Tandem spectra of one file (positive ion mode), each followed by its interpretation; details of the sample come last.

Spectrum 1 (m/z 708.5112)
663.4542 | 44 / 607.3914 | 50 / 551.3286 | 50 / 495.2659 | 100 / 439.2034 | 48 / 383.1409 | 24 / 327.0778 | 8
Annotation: Not annotated. Elutes at 5.9 min.

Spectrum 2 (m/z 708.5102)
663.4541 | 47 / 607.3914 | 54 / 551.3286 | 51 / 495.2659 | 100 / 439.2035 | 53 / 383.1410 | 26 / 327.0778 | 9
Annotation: Unknown. Elutes at 5.8 min.

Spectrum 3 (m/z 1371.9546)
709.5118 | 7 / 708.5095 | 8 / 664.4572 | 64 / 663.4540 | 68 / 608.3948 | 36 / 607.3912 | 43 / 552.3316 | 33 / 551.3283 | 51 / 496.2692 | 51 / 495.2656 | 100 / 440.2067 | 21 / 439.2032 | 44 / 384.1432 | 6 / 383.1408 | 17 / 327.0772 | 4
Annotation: No confident match or formula. Elutes at 5.9 min.

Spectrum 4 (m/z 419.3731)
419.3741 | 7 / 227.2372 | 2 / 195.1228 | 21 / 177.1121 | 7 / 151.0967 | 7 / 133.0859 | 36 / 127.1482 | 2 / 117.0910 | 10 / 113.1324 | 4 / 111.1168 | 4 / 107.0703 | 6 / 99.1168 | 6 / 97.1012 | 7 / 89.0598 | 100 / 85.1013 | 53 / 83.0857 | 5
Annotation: Composition C24H51O5+; not identified further. Likely class: Organooxygen compounds. Estimated probability 1.00. Elutes at 6.0 min.
Fragment ions: 83.0857: C6H11+ | 85.1013: C6H13+ | 97.1012: C7H13+ | 99.1168: C7H15+ | 107.0703: C4H11O3+ | 117.0910: C6H13O2+ | 151.0967: C6H15O4+ | 195.1228: C8H19O5+ | 419.3741: C24H51O5+ precursor

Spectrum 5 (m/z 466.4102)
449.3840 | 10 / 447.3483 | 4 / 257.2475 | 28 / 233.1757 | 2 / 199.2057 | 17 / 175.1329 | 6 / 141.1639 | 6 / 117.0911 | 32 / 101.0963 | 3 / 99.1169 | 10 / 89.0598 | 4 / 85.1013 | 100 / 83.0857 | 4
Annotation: Likely formula C25H52O6 ([M+NH4]+, ion C25H56NO6+). Likely class: Organooxygen compounds. Estimated probability 0.97. Elutes at 5.8 min.
Fragment ions: 85.1013: C6H13+ | 99.1169: C7H15+ | 117.0911: C6H13O2+ | 141.1639: C10H21+ | 175.1329: C9H19O3+ | 199.2057: C13H27O+ | 449.3840: C25H53O6+ (loss of NH3)
Ranked candidates for C25H52O6 [M+NH4]+: CCCCCCCCCCOCC(C)OCC(C)OCC(C)OCC(C)OCC(C)O (in silico) (19%) | CCCCCCCCCCOC(C)COC(C)COC(C)COC(C)COC(C)CO (4%) | none of these (77%)

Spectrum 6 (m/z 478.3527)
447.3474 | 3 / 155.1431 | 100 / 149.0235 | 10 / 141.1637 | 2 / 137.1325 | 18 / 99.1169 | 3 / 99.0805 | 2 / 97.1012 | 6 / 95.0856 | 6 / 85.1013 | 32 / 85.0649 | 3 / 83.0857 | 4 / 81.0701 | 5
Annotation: Composition C28H48NO5+; not identified further. Estimated probability 0.95. Elutes at 5.8 min.
Fragment ions: 81.0701: C6H9+ | 85.1013: C6H13+ | 95.0856: C7H11+ | 97.1012: C7H13+ | 137.1325: C10H17+ | 149.0235: C8H5O3+ | 155.1431: C10H19O+

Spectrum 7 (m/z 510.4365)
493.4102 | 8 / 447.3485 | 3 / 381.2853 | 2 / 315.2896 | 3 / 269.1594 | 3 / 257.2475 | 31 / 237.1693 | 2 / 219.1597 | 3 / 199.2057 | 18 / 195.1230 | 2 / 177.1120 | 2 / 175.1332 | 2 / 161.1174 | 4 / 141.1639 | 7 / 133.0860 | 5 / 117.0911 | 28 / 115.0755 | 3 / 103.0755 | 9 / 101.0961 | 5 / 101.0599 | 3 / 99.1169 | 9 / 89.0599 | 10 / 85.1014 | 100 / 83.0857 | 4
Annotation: Likely formula C27H56O7 ([M+NH4]+, ion C27H60NO7+). Likely class: Organooxygen compounds. Estimated probability 0.97. Elutes at 5.8 min.
Fragment ions: 85.1014: C6H13+ | 99.1169: C7H15+ | 101.0961: C6H13O+ | 103.0755: C5H11O2+ | 117.0911: C6H13O2+ | 141.1639: C10H21+ | 161.1174: C8H17O3+ | 199.2057: C13H27O+ | 257.2475: C16H33O2+ | 493.4102: C27H57O7+ (loss of NH3)
Ranked candidates for C27H56O7 [M+NH4]+: CCCCCCCCCCOCC(C)OCC(C)OCC(C)OCC(C)OCC(C)OCCO (in silico) (16%) | CCCCCCCCCCOCC(C)OCC(C)OCC(C)OCC(C)OCCOCCOC (in silico) (3%) | none of these (81%)

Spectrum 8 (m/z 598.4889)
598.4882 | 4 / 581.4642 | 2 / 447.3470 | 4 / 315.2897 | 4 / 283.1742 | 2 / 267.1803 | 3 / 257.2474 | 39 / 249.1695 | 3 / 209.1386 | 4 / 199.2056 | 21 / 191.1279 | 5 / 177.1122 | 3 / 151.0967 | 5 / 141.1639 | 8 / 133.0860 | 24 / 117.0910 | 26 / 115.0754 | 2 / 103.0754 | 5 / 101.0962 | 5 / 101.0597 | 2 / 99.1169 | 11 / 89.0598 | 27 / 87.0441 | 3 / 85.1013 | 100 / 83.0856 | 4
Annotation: Likely formula C31H64O9 ([M+NH4]+, ion C31H68NO9+). Estimated probability 0.90. Elutes at 5.8 min.
Fragment ions: 83.0856: C6H11+ | 85.1013: C6H13+ | 99.1169: C7H15+ | 101.0962: C6H13O+ | 103.0754: C5H11O2+ | 117.0910: C6H13O2+ | 141.1639: C10H21+ | 151.0967: C6H15O4+ | 191.1279: C9H19O4+ | 199.2056: C13H27O+ | 257.2474: C16H33O2+ | 315.2897: C19H39O3+ | 598.4882: C31H68NO9+ precursor
Ranked candidates for C31H64O9 [M+NH4]+: CCCCCCCCCCOCC(C)OCC(C)OCC(C)OCC(C)OCC(C)OCCOCCOCCO (in silico) (22%) | none of these (78%)

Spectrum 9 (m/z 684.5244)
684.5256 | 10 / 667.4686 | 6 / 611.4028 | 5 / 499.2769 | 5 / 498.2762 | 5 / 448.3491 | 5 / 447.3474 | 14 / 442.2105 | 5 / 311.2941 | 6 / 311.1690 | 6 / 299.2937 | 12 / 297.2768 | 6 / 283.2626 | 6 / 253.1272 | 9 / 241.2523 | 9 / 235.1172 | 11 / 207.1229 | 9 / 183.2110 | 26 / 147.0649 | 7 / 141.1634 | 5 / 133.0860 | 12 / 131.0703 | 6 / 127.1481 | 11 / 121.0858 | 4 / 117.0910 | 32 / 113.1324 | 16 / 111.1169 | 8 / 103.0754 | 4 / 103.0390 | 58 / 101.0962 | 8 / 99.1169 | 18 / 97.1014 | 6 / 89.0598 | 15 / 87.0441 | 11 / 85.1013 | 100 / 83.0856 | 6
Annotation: Likely formula C35H70O11 ([M+NH4]+, ion C35H74NO11+). Likely class: Carboxylic acids and derivatives. Estimated probability 0.98. Elutes at 5.9 min.
Fragment ions: 83.0856: C6H11+ | 85.1013: C6H13+ | 87.0441: C4H7O2+ | 89.0598: C4H9O2+ | 97.1014: C7H13+ | 99.1169: C7H15+ | 101.0962: C6H13O+ | 103.0390: C4H7O3+ | 103.0754: C5H11O2+ | 111.1169: C8H15+ | 113.1324: C8H17+ | 117.0910: C6H13O2+ | 121.0858: C5H13O3+ | 127.1481: C9H19+ | 131.0703: C6H11O3+ | 133.0860: C6H13O3+ | 141.1634: C10H21+ | 147.0649: C6H11O4+ | 183.2110: C13H27+ | 207.1229: C9H19O5+ | 235.1172: C10H19O6+ | 241.2523: C16H33O+ | 253.1272: C10H21O7+ | 283.2626: C18H35O2+ | 299.2937: C19H39O2+ | 311.1690: C13H27O8+ | 311.2941: C20H39O2+ | 684.5256: C35H74NO11+ precursor
Ranked candidates for C35H70O11 [M+NH4]+: CCCCCCCCCCCCCOCC(C)OCC(C)OCC(C)OCC(C)OCCOCCOCCOCCOCC(=O)O (in silico) (16%) | none of these (84%)

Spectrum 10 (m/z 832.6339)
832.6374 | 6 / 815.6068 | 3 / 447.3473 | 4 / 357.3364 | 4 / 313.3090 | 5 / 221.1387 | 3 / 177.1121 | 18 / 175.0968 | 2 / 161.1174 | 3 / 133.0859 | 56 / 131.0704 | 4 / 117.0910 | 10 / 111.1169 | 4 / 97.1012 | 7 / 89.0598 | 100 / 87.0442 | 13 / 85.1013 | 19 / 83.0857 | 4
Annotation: Likely formula C42H86O14 ([M+NH4]+, ion C42H90NO14+). Likely class: Organooxygen compounds. Estimated probability 0.96. Elutes at 5.9 min.
Fragment ions: 83.0857: C6H11+ | 85.1013: C6H13+ | 87.0442: C4H7O2+ | 89.0598: C4H9O2+ | 97.1012: C7H13+ | 117.0910: C6H13O2+ | 133.0859: C6H13O3+ | 177.1121: C8H17O4+ | 313.3090: C20H41O2+ | 832.6374: C42H90NO14+ precursor
Ranked candidates for C42H86O14 [M+NH4]+: CCCCCCCCCCCCCCCCOCCOCCOCCOCCOCCOCCOCCOCCOCCOCCOCCOCCOCCO (30%) | none of these (70%)

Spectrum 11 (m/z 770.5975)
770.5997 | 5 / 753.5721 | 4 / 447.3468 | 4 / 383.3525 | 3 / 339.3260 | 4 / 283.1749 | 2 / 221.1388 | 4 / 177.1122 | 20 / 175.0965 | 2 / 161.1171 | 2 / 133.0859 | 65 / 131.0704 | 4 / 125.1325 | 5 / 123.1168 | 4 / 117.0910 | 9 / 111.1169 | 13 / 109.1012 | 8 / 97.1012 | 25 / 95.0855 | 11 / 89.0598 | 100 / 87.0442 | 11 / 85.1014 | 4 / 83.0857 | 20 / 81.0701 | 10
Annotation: Likely formula C40H80O12 ([M+NH4]+, ion C40H84NO12+). Likely class: Organooxygen compounds. Estimated probability 0.98. Elutes at 6.0 min.
Fragment ions: 81.0701: C6H9+ | 83.0857: C6H11+ | 85.1014: C6H13+ | 87.0442: C4H7O2+ | 89.0598: C4H9O2+ | 95.0855: C7H11+ | 97.1012: C7H13+ | 109.1012: C8H13+ | 111.1169: C8H15+ | 117.0910: C6H13O2+ | 123.1168: C9H15+ | 125.1325: C9H17+ | 133.0859: C6H13O3+ | 177.1122: C8H17O4+ | 339.3260: C22H43O2+ | 753.5721: C40H81O12+ (loss of NH3) | 770.5997: C40H84NO12+ precursor
Ranked candidates for C40H80O12 [M+NH4]+: CCCCCCCCC=CCCCCCCCCOCCOCCOCCOCCOCCOCCOCCOCCOCCOCCOCCO (in silico) (20%) | none of these (80%)

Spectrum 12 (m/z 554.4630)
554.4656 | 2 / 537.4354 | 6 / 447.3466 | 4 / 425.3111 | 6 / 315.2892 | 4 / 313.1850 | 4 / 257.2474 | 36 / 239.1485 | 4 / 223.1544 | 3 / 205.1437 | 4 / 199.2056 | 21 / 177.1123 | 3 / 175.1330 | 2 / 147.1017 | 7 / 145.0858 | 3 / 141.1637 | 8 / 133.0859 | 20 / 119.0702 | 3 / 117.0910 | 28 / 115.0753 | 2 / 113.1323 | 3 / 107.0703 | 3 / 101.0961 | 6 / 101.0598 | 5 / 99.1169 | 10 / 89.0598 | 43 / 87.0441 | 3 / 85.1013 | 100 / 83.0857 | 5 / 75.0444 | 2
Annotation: Likely formula C29H60O8 ([M+NH4]+, ion C29H64NO8+). Likely class: Organooxygen compounds. Estimated probability 0.92. Elutes at 5.8 min.
Fragment ions: 83.0857: C6H11+ | 85.1013: C6H13+ | 99.1169: C7H15+ | 101.0598: C5H9O2+ | 101.0961: C6H13O+ | 117.0910: C6H13O2+ | 141.1637: C10H21+ | 147.1017: C7H15O3+ | 199.2056: C13H27O+ | 205.1437: C10H21O4+ | 257.2474: C16H33O2+ | 313.1850: C13H29O8+ | 425.3111: C21H45O8+ | 537.4354: C29H61O8+ (loss of NH3) | 554.4656: C29H64NO8+ precursor
Ranked candidates for C29H60O8 [M+NH4]+: CCCCCCCCCCOCC(C)OCC(C)OCC(C)OCC(C)OCC(C)OCCOCCO (in silico) (22%) | none of these (78%)

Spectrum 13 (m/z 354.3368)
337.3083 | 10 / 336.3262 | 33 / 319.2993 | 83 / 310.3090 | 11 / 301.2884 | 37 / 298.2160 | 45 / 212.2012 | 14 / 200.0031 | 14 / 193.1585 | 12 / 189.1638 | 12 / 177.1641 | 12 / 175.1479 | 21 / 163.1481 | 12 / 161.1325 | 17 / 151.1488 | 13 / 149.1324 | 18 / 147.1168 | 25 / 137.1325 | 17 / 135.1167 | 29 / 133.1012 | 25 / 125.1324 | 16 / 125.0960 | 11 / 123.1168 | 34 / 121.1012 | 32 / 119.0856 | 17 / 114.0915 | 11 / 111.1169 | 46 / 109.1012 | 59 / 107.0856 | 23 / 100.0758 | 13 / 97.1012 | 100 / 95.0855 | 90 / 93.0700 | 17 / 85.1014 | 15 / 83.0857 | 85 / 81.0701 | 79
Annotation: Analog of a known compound (NCCCCCCCCCCCCCCCC(=O)C1CCCCC1); mass difference +15.9949, +O. That gives C22H43NO2 ([M+H]+). The link is tentative. Elutes at 5.7 min.
Fragment ions: 81.0701: C6H9+ | 83.0857: C6H11+ | 85.1014: C6H13+ | 93.0700: C7H9+ | 95.0855: C7H11+ | 97.1012: C7H13+ | 100.0758: C5H10NO+ | 107.0856: C8H11+ | 109.1012: C8H13+ | 111.1169: C8H15+ | 114.0915: C6H12NO+ | 121.1012: C9H13+ | 123.1168: C9H15+ | 125.0960: C8H13O+ | 125.1324: C9H17+ | 135.1167: C10H15+ | 149.1324: C11H17+ | 163.1481: C12H19+ | 319.2993: C22H39O+ (loss of H2O + NH3) | 337.3083: C22H41O2+ (loss of NH3)

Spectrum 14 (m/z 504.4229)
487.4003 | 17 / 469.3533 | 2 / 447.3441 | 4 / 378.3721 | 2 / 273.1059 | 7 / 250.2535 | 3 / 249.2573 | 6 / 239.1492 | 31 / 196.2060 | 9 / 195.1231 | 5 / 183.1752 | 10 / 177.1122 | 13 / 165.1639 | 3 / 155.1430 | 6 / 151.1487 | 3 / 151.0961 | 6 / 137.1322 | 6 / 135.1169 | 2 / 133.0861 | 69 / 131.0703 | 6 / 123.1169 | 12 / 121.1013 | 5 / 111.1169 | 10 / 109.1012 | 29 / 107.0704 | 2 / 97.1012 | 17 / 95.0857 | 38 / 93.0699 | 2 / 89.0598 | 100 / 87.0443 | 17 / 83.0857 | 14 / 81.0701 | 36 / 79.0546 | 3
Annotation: Likely formula C28H54O6 ([M+NH4]+, ion C28H58NO6+). Estimated probability 0.99. Elutes at 5.9 min.
Fragment ions: 81.0701: C6H9+ | 83.0857: C6H11+ | 87.0443: C4H7O2+ | 95.0857: C7H11+ | 97.1012: C7H13+ | 109.1012: C8H13+ | 111.1169: C8H15+ | 121.1013: C9H13+ | 123.1169: C9H15+ | 131.0703: C6H11O3+ | 137.1322: C10H17+ | 151.0961: C6H15O4+ | 155.1430: C10H19O+ | 183.1752: C12H23O+ | 195.1231: C8H19O5+ | 196.2060: C13H26N+ | 239.1492: C10H23O6+ | 249.2573: C18H33+ | 487.4003: C28H55O6+ (loss of NH3)
Ranked candidates for C28H54O6 [M+NH4]+: CCCCCC=CCC=CCCCCCCCCOCCOCCOCCOCCOCCO (in silico) (17%) | none of these (83%)

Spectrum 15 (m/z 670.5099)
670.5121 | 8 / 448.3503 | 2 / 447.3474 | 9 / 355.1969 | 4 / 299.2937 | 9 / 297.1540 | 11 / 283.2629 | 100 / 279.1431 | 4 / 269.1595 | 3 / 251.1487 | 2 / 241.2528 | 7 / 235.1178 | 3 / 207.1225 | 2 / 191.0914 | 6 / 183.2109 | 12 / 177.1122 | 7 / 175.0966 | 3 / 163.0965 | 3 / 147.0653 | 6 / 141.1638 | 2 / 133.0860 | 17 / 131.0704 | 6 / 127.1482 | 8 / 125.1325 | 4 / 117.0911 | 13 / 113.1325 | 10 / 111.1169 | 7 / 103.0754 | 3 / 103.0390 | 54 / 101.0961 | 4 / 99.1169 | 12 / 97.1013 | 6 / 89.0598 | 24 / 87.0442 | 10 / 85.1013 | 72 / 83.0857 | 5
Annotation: Likely formula C34H68O11 ([M+NH4]+, ion C34H72NO11+). Estimated probability 0.98. Elutes at 5.8 min.
Fragment ions: 83.0857: C6H11+ | 85.1013: C6H13+ | 87.0442: C4H7O2+ | 89.0598: C4H9O2+ | 97.1013: C7H13+ | 99.1169: C7H15+ | 101.0961: C6H13O+ | 103.0390: C4H7O3+ | 111.1169: C8H15+ | 113.1325: C8H17+ | 117.0911: C6H13O2+ | 125.1325: C9H17+ | 127.1482: C9H19+ | 131.0704: C6H11O3+ | 133.0860: C6H13O3+ | 147.0653: C6H11O4+ | 177.1122: C8H17O4+ | 183.2109: C13H27+ | 191.0914: C8H15O5+ | 241.2528: C16H33O+ | 279.1431: C12H23O7+ | 283.2629: C18H35O2+ | 297.1540: C12H25O8+ | 299.2937: C19H39O2+ | 355.1969: C15H31O9+ | 670.5121: C34H72NO11+ precursor
Ranked candidates for C34H68O11 [M+NH4]+: CCCCCCCCCCCCCOCC(C)OCC(C)OCC(C)OCCOCCOCCOCCOCCOCC(=O)O (in silico) (15%) | none of these (85%)

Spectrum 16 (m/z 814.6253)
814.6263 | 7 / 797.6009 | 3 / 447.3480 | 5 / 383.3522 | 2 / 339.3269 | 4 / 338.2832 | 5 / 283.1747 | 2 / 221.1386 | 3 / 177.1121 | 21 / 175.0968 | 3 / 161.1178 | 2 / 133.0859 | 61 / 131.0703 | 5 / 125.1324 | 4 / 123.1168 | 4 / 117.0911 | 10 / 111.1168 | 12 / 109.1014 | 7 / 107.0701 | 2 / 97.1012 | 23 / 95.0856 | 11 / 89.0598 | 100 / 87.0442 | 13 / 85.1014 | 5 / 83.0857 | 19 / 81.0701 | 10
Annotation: Likely formula C42H84O13 ([M+NH4]+, ion C42H88NO13+). Likely class: Organooxygen compounds. Estimated probability 0.97. Elutes at 6.0 min.
Fragment ions: 81.0701: C6H9+ | 83.0857: C6H11+ | 85.1014: C6H13+ | 87.0442: C4H7O2+ | 89.0598: C4H9O2+ | 95.0856: C7H11+ | 97.1012: C7H13+ | 109.1014: C8H13+ | 111.1168: C8H15+ | 117.0911: C6H13O2+ | 131.0703: C6H11O3+ | 133.0859: C6H13O3+ | 177.1121: C8H17O4+ | 338.2832: C24H36N+ | 339.3269: C22H43O2+ | 447.3480: C28H47O4+ | 814.6263: C42H88NO13+ precursor
Ranked candidates for C42H84O13 [M+NH4]+: CCCCCCCCC=CCCCCCCCCOCCOCCOCCOCCOCCOCCOCCOCCOCCOCCOCCOCCO (in silico) (14%) | none of these (86%)

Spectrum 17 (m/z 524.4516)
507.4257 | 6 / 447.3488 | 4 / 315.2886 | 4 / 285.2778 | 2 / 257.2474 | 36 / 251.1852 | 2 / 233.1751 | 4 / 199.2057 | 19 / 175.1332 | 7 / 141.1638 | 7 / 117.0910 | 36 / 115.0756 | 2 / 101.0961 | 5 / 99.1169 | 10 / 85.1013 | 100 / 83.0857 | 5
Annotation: Likely formula C28H58O7 ([M+NH4]+, ion C28H62NO7+). Likely class: Organooxygen compounds. Estimated probability 0.91. Elutes at 5.9 min.
Fragment ions: 83.0857: C6H11+ | 85.1013: C6H13+ | 99.1169: C7H15+ | 101.0961: C6H13O+ | 117.0910: C6H13O2+ | 141.1638: C10H21+ | 175.1332: C9H19O3+ | 199.2057: C13H27O+ | 257.2474: C16H33O2+ | 507.4257: C28H59O7+ (loss of NH3)

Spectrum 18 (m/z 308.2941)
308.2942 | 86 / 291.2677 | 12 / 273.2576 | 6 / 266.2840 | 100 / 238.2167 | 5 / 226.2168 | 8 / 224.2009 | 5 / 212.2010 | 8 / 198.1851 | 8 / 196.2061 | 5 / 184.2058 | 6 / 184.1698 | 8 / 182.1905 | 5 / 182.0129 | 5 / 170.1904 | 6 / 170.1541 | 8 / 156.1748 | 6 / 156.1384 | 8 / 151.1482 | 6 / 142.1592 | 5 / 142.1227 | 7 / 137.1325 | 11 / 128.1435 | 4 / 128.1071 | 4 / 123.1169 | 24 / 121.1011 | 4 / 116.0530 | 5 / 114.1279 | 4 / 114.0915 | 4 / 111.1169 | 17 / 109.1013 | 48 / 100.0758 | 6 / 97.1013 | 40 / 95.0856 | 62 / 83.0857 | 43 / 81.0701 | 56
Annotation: Composition C20H38NO+; not identified further. Estimated probability 0.99. Elutes at 5.7 min.
Fragment ions: 81.0701: C6H9+ | 83.0857: C6H11+ | 95.0856: C7H11+ | 97.1013: C7H13+ | 100.0758: C5H10NO+ | 109.1013: C8H13+ | 111.1169: C8H15+ | 114.0915: C6H12NO+ | 114.1279: C7H16N+ | 123.1169: C9H15+ | 128.1071: C7H14NO+ | 128.1435: C8H18N+ | 137.1325: C10H17+ | 142.1227: C8H16NO+ | 142.1592: C9H20N+ | 151.1482: C11H19+ | 156.1384: C9H18NO+ | 156.1748: C10H22N+ | 170.1541: C10H20NO+ | 170.1904: C11H24N+ | 182.1905: C12H24N+ | 184.1698: C11H22NO+ | 184.2058: C12H26N+ | 196.2061: C13H26N+ | 198.1851: C12H24NO+ | 212.2010: C13H26NO+ (loss of C7H12) | 224.2009: C14H26NO+ (loss of C6H12) | 226.2168: C14H28NO+ (loss of C6H10) | 238.2167: C15H28NO+ (loss of C5H10) | 266.2840: C18H36N+ (loss of C2H2O) | 273.2576: C20H33+ (loss of H2O + NH3) | 291.2677: C20H35O+ (loss of NH3) | 308.2942: C20H38NO+ precursor
Ranked candidates for C20H37NO [M+H]+: N-[(9Z,12Z)-octadeca-9,12-dienyl]acetamide, CCCCCC=CCC=CCCCCCCCCNC(C)=O (40%) | none of these (60%)

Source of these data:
Organism or sample type: Amycolatopsis
Instrument: Q-Exactive
Preparation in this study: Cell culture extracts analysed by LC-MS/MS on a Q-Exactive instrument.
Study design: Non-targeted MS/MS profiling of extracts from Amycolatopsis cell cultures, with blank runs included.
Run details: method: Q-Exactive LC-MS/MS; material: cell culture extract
Title: Amycolatopsis Extracts
